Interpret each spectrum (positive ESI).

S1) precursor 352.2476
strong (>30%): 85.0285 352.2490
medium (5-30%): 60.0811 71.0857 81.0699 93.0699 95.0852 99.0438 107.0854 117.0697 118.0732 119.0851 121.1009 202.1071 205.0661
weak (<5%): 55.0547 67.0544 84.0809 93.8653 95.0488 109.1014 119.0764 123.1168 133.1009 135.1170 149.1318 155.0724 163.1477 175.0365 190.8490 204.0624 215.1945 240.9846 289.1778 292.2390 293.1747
Peaks explained: 117.0697 C9H9+, 99.0438 C5H7O2+, 85.0285 C4H5O2+, 71.0857 C5H11+. CAR 13:3, C20H33NO4, [M+H]+; acylcarnitine by its class-specific fragments. Double-bond position and branching are not determined. Retention 4.7 min.

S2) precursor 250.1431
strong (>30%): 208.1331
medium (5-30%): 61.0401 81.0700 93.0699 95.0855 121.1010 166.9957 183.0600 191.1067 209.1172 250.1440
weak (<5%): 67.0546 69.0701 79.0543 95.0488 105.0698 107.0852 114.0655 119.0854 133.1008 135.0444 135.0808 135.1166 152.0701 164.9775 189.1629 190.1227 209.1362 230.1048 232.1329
Ion formula C14H20NO3+; adduct and structure open. Retention 4.8 min.

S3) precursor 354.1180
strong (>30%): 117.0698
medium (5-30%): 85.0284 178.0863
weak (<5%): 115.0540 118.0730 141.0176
Main product ions: 117.0698 C9H9+, 85.0284 C4H5O2+. Level 4: C16H20NO8+. Retention 4.8 min.

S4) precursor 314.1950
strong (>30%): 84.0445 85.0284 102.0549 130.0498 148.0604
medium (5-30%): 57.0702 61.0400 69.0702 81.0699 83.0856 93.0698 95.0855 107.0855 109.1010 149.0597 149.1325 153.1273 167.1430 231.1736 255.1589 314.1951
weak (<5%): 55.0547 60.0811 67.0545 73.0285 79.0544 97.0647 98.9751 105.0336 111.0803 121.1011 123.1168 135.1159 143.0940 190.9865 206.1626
Peaks explained: 148.0604 C5H10NO4+, 85.0284 C4H5O2+. Ion formula C16H28NO5+; adduct and structure open. Likely class: Carboxylic acids and derivatives. Retention 4.8 min.

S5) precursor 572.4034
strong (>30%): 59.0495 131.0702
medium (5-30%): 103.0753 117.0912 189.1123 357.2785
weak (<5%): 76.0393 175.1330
C27H58NO11+; most likely C27H54O11 as [M+NH4]+. No structure assigned. Retention 4.9 min.
Possible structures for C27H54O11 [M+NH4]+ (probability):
CC(O)COC(C)COC(C)COC(C)COC(C)COC(C)COC(C)COC(C)COC(C)C(=O)O (in silico): 0.10
CC(O)COC(C)COC(C)COC(C)C(=O)OC(C)COC(C)COC(C)COC(C)COC(C)CO: 0.08
CC(O)COC(C)COC(C)COC(C)COC(C)COC(C)COC(C)COC(C)COCCC(=O)O: 0.07
other: 0.75

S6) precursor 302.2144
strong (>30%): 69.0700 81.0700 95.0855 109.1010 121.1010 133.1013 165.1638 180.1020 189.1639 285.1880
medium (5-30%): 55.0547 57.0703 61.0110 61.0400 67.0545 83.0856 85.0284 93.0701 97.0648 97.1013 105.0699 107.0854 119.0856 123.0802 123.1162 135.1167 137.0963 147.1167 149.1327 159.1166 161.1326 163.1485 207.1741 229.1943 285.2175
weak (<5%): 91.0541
Ion formula probably C16H32NO2S+. Retention 5.0 min.

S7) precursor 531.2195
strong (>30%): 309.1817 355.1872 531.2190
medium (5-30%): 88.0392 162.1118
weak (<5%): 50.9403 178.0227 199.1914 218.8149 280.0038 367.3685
Ion formula C26H36NaO10+; adduct and structure open. Retention 5.2 min.

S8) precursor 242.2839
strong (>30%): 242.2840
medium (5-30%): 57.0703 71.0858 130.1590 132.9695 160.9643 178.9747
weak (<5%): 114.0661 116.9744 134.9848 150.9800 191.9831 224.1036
Ion formula C16H36N+; adduct and structure open. Likely class: Organonitrogen compounds. Retention 5.3 min.

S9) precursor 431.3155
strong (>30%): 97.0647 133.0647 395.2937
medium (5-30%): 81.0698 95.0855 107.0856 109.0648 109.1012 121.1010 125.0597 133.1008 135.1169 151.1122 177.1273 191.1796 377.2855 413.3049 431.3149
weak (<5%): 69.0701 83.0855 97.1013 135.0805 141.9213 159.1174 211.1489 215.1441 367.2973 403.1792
Ion formula C27H43O4+; adduct and structure open. Retention 5.3 min.

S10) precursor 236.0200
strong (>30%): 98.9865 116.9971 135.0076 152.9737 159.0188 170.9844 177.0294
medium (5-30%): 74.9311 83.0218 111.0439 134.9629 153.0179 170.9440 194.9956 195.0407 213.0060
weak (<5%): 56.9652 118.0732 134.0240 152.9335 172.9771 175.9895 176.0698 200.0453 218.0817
Unknown. Retention 5.4 min.

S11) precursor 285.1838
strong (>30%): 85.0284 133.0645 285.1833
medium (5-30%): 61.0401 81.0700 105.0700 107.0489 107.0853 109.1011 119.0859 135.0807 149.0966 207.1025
Ion formula C19H25O2+; adduct and structure open. Retention 5.5 min.
Possible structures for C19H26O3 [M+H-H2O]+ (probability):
Allethrin, C=CCC1=C(C)C(OC(=O)C2C(C=C(C)C)C2(C)C)CC1=O: 0.30
other: 0.70

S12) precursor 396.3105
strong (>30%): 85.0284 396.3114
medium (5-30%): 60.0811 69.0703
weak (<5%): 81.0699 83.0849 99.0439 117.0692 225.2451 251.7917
Ion formula C23H42NO4+; adduct and structure open. Likely class: Fatty Acyls. Retention 5.8 min.

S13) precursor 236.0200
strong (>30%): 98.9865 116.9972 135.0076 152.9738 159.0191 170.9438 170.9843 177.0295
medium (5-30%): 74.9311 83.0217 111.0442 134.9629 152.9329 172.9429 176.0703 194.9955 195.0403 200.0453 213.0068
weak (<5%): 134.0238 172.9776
Unknown. Retention 5.9 min.

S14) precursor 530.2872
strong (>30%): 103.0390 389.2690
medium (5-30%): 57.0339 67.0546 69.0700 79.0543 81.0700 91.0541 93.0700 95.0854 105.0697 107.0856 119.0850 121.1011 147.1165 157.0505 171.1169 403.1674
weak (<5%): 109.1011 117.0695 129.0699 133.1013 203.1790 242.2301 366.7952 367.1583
Ion formula probably C26H45NO8P+. Retention 6.2 min.

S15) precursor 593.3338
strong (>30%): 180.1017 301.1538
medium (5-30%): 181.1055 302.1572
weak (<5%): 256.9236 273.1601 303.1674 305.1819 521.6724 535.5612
Main product ions: 301.1538 C17H21N2O3+, 180.1017 C10H14NO2+. Ion formula C33H45N4O6+; adduct and structure open. Likely class: Tetrapyrroles and derivatives. Retention 6.5 min.

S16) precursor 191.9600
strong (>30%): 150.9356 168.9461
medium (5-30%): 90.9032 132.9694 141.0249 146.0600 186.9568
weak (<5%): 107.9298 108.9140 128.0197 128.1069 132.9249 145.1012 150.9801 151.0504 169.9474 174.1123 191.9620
No annotation. Retention 6.5 min.

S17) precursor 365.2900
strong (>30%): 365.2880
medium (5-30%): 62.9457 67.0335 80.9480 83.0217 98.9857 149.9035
Unassigned. Retention 6.7 min.

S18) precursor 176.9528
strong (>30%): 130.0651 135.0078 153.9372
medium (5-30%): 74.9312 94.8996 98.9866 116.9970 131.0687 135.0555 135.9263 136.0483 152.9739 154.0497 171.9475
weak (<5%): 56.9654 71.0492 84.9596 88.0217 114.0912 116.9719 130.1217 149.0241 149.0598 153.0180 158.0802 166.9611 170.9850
Unassigned. Retention 6.8 min.

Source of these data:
Species: Homo sapiens
MS platform: Q Exactive
Preparation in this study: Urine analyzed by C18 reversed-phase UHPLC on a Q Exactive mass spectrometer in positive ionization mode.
Clinical group: healthy
Method: C18 RP-UHPLC positive mode, Q Exactive
Material: urine
Project: SEED Grants - - Urine
Tags: GNPS, Urine, SEED Grants, Metabolomics
Accession: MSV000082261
